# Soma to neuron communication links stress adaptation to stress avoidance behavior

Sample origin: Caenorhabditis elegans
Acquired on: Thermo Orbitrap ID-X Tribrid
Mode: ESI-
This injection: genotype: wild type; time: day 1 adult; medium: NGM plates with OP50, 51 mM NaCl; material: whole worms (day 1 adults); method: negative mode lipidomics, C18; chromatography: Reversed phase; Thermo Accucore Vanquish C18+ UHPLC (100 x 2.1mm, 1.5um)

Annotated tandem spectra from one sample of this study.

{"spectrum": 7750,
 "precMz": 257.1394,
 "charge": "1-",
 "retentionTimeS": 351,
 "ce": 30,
 "ions": [[57.034, 26, "C3H5O-"], [87.009, 39, "C3H3O3-"], [113.061, 29, "C6H9O2-"], [153.093, 50, "C9H13O2-"], [184.110, 22], [257.141, 100, "C13H21O5- precursor"]]}
ID: The ion is C13H21O5-.

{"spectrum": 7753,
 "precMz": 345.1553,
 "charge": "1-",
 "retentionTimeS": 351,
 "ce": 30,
 "ions": [[57.035, 18, "C3H5O-"], [59.014, 100, "C2H3O2-"], [79.982, 18], [87.009, 37, "C3H3O3-"], [113.061, 24, "C6H9O2-"], [190.927, 17], [345.155, 50, "C16H25O8- precursor"]]}
ID: The ion is C16H25O8-.

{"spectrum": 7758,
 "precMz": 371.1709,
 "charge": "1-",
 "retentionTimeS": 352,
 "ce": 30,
 "ions": [[55.016, 25], [59.014, 100, "C2H3O2-"], [87.009, 37, "C3H3O3-"], [99.009, 24, "C4H3O3-"], [99.045, 27, "C5H7O2-"], [318.227, 24]]}
ID: The ion is C18H27O8-.

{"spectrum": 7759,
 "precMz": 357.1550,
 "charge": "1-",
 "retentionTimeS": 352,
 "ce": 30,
 "ions": [[59.014, 100, "C2H3O2-"], [87.009, 44, "C3H3O3-"], [125.061, 25, "C7H9O2-"], [143.072, 53, "C7H11O3-"], [151.891, 19], [204.084, 21], [275.085, 24]]}
ID: The ion is C17H25O8-.

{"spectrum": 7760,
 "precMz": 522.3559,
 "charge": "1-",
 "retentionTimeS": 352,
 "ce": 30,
 "ions": [[61.988, 31], [143.987, 11], [325.311, 100, "C21H41O2-"], [326.313, 15]]}
ID: The ion is C26H53NO7P-. Likely class: Glycerophospholipids.

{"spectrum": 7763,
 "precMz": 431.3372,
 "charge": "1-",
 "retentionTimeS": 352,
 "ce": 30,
 "ions": [[57.035, 19, "C3H5O-"], [59.014, 100, "C2H3O2-"], [87.009, 22, "C3H3O3-"], [89.016, 12], [143.071, 15, "C7H11O3-"]]}
ID: The ion is C24H47O6-. This ion alone may not settle the call.

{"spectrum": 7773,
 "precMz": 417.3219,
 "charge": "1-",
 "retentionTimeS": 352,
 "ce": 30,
 "ions": [[59.014, 100, "C2H3O2-"], [73.079, 11], [113.062, 13, "C6H9O2-"], [263.284, 10]]}
ID: The ion is C23H45O6-.

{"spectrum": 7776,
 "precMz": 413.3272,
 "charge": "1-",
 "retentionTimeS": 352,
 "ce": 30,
 "ions": [[59.014, 100, "C2H3O2-"], [101.889, 12], [111.900, 11], [395.318, 13, "C24H43O4-"]]}
ID: The ion is C24H45O5-.

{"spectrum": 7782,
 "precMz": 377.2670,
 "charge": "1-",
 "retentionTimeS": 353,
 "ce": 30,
 "ions": [[59.014, 11, "C2H3O2-"], [295.264, 100, "C19H35O2-"], [377.267, 13, "C21H38NaO4- precursor"]]}
ID: The ion is C21H38NaO4-. This ion alone may not settle the call.

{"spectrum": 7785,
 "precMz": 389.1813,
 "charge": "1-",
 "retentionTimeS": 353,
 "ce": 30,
 "ions": [[59.014, 100, "C2H3O2-"], [87.009, 10, "C3H3O3-"], [87.991, 6], [229.780, 6]]}
ID: The ion is C18H29O9-.

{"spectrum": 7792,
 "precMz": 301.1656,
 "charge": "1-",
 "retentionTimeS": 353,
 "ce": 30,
 "ions": [[59.014, 100, "C2H3O2-"], [87.009, 30, "C3H3O3-"], [98.877, 22], [121.029, 26, "C7H5O2-"], [301.167, 35, "C15H25O6- precursor"]]}
ID: The ion is C15H25O6-.

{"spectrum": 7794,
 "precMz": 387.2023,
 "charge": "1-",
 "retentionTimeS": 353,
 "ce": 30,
 "ions": [[59.014, 100, "C2H3O2-"], [73.029, 18, "C3H5O2-"], [87.009, 17, "C3H3O3-"], [121.107, 17], [212.977, 17], [259.856, 16], [387.201, 46, "C19H31O8- precursor"]]}
ID: The ion is C19H31O8-.

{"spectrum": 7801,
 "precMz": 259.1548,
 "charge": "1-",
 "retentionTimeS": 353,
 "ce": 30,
 "ions": [[57.035, 17, "C3H5O-"], [59.014, 60, "C2H3O2-"], [85.931, 12], [87.009, 100, "C3H3O3-"], [111.081, 19, "C7H11O-"], [124.076, 13], [143.071, 18, "C7H11O3-"], [153.093, 15], [175.077, 14, "C11H11O2-"], [215.093, 16, "C10H15O5-"], [259.156, 58, "C13H23O5- precursor"]]}
ID: The ion is C13H23O5-.

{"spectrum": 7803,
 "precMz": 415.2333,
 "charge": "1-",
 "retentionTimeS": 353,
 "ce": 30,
 "ions": [[59.014, 100, "C2H3O2-"], [62.091, 14], [87.009, 32, "C3H3O3-"], [143.071, 26, "C7H11O3-"], [225.915, 18], [388.345, 17]]}
ID: The ion is C21H35O8-.

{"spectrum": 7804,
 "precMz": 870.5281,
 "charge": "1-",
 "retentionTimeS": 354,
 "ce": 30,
 "ions": [[168.043, 9, "C4H11NO4P-"], [189.166, 4, "C14H21-"], [224.071, 6], [243.212, 23, "C18H27-"], [257.227, 20, "C19H29-"], [287.202, 89, "C19H27O2-"], [288.206, 5], [301.217, 100, "C20H29O2-"], [301.261, 3], [302.222, 6], [512.279, 8, "C26H43NO7P-"], [526.296, 10], [796.497, 19], [797.500, 5]]}
ID: Level 3: PC 19:5_20:5 | C47H74NO8P | [M+CH3COO]-. Chain lengths come from the fragments; sn-positions and double-bond positions are open.

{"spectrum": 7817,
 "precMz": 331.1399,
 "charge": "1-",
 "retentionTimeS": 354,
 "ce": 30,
 "ions": [[57.035, 9, "C3H5O-"], [59.014, 100, "C2H3O2-"], [87.009, 20, "C3H3O3-"], [113.060, 10, "C6H9O2-"], [132.919, 10], [271.119, 22, "C13H19O6-"]]}
ID: The ion is C15H23O8-.

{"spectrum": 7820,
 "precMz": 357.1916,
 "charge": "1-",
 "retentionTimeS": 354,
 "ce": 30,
 "ions": [[59.014, 100, "C2H3O2-"], [87.008, 40, "C3H3O3-"], [92.958, 20], [143.071, 30, "C7H11O3-"], [153.097, 22], [269.009, 23], [333.848, 23]]}
ID: The ion is C18H29O7-.

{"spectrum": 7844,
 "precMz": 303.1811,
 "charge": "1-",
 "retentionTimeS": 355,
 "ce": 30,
 "ions": [[59.014, 100, "C2H3O2-"], [87.009, 35, "C3H3O3-"], [284.183, 19]]}
ID: The ion is C15H27O6-.

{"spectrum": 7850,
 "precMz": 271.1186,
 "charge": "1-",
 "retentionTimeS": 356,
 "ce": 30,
 "ions": [[59.014, 44, "C2H3O2-"], [87.009, 32, "C3H3O3-"], [99.045, 32, "C5H7O2-"], [183.102, 29, "C10H15O3-"], [271.120, 100, "C13H19O6- precursor"]]}
ID: The ion is C13H19O6-.

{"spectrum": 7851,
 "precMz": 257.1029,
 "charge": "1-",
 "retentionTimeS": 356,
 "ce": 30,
 "ions": [[57.034, 52, "C3H5O-"], [59.014, 37, "C2H3O2-"], [87.009, 52, "C3H3O3-"], [153.092, 46, "C9H13O2-"], [155.073, 40], [201.972, 32], [213.116, 32], [226.280, 34], [257.103, 100, "C12H17O6- precursor"]]}
ID: The ion is C12H17O6-.

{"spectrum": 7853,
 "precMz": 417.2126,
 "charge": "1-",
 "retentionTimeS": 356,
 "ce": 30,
 "ions": [[59.014, 100, "C2H3O2-"], [87.009, 15, "C3H3O3-"], [99.046, 10, "C5H7O2-"], [113.061, 14, "C6H9O2-"], [128.939, 11], [341.193, 11], [374.767, 13]]}
ID: The ion is C20H33O9-.

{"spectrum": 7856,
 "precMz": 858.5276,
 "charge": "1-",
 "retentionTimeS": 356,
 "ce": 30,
 "ions": [[168.043, 6, "C4H11NO4P-"], [224.070, 4, "C7H15NO5P-"], [257.229, 8], [275.201, 100, "C18H27O2-"], [276.206, 6], [279.234, 4], [280.239, 2], [281.247, 5], [289.215, 3], [295.229, 6, "C18H31O3-"], [301.218, 45, "C20H29O2-"], [303.234, 8, "C20H31O2-"], [526.296, 3], [784.495, 18, "C45H71NO8P-"]]}
ID: phosphatidylcholine; PC 18:4_20:5; C46H74NO8P; [M+CH3COO]-.

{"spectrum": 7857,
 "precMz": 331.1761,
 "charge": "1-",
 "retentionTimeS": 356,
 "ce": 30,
 "ions": [[57.035, 9, "C3H5O-"], [59.014, 100, "C2H3O2-"], [87.009, 18, "C3H3O3-"], [90.031, 11], [113.061, 9, "C6H9O2-"], [143.072, 9, "C7H11O3-"], [271.119, 18, "C13H19O6-"], [331.180, 14, "C16H27O7- precursor"]]}
ID: The ion is C16H27O7-.

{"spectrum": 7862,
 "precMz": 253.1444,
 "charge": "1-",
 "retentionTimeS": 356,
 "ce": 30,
 "ions": [[57.035, 18, "C3H5O-"], [149.876, 16], [209.155, 100, "C13H21O2-"], [211.843, 16]]}
ID: Likely formula C14H22O4 ([M-H]-, ion C14H21O4-).
Ranked candidates for C14H22O4 [M-H]-: C=C1C(=O)OC(CCCCCCCC)C1C(=O)O: 32%; 4-methyl-2-octyl-5-oxo-2H-furan-3-carboxylic acid, CCCCCCCCC1OC(=O)C(C)=C1C(=O)O: 4%; other: 64%

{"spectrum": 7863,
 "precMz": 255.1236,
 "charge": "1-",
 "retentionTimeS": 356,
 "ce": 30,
 "ions": [[87.009, 64, "C3H3O3-"], [167.072, 80, "C9H11O3-"], [173.045, 93, "C7H9O5-"], [215.191, 63], [255.124, 100, "C13H19O5- precursor"]]}
ID: The ion is C13H19O5-.

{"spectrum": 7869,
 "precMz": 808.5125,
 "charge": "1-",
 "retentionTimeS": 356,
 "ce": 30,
 "ions": [[168.043, 30, "C4H11NO4P-"], [249.187, 81, "C16H25O2-"], [251.201, 100, "C16H27O2-"], [275.203, 68], [277.217, 91, "C18H29O2-"], [301.220, 30], [734.475, 39, "C41H69NO8P-"]]}
ID: Fragments are those of a phosphatidylcholine. Mass fits PC 34:6, C42H72NO8P, as [M+CH3COO]-.

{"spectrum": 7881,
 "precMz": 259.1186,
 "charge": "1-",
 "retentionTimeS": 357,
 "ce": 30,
 "ions": [[59.014, 56, "C2H3O2-"], [73.029, 16, "C3H5O2-"], [87.009, 100, "C3H3O3-"], [99.045, 14, "C5H7O2-"], [113.061, 17, "C6H9O2-"], [127.039, 15, "C6H7O3-"], [143.072, 18, "C7H11O3-"], [259.119, 99, "C12H19O6- precursor"]]}
ID: The ion is C12H19O6-.

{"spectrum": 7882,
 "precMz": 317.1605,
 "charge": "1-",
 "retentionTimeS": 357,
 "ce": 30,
 "ions": [[59.014, 100, "C2H3O2-"], [87.009, 43, "C3H3O3-"], [87.045, 19, "C4H7O2-"], [99.045, 65, "C5H7O2-"], [113.061, 18, "C6H9O2-"], [155.015, 13], [317.159, 28, "C15H25O7- precursor"]]}
ID: The ion is C15H25O7-.

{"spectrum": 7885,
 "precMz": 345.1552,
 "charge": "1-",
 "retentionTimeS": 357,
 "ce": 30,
 "ions": [[59.014, 100, "C2H3O2-"], [61.958, 13], [87.009, 37, "C3H3O3-"], [99.045, 20, "C5H7O2-"], [113.061, 27, "C6H9O2-"], [345.155, 29, "C16H25O8- precursor"]]}
ID: The ion is C16H25O8-.

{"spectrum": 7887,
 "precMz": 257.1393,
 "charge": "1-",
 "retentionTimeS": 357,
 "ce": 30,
 "ions": [[57.035, 23, "C3H5O-"], [59.014, 31, "C2H3O2-"], [87.009, 42, "C3H3O3-"], [153.093, 39, "C9H13O2-"], [257.141, 100, "C13H21O5- precursor"]]}
ID: The ion is C13H21O5-.
